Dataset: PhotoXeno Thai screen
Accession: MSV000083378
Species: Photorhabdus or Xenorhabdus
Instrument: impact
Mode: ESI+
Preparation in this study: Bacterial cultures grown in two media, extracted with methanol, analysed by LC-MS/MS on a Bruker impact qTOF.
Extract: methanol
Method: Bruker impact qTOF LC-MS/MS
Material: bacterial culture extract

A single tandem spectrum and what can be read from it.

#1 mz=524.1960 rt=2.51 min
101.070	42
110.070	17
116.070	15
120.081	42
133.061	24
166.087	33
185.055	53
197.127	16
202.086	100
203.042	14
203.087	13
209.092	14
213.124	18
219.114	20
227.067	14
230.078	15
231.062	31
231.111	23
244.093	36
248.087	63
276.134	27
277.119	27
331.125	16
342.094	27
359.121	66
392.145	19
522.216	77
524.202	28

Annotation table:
1 (524.1960): Ion C22H30N5O10+, likely [M+H]+ of C22H29N5O10; structure open. Likely class: Polypeptides.
Chance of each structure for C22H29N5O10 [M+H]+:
- 0.16 NC(=O)CCC(NC(=O)C(CC(=O)O)NC(=O)C(N)CC(=O)O)C(=O)NC(Cc1ccccc1)C(=O)O (in silico)
- 0.84 none of these
Annotated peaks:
- 101.070: C4H9N2O+
- 110.070: C5H8N3+
- 116.070: C5H10NO2+
- 133.061: C4H9N2O3+
- 166.087: C9H12NO2+
- 185.055: C7H9N2O4+
- 197.127: C10H17N2O2+
- 202.086: C12H12NO2+
- 209.092: C10H13N2O3+
- 231.111: C13H15N2O2+
- 248.087: C8H14N3O6+
- 392.145: C18H22N3O7+
- 524.202: C22H30N5O10+ (precursor)
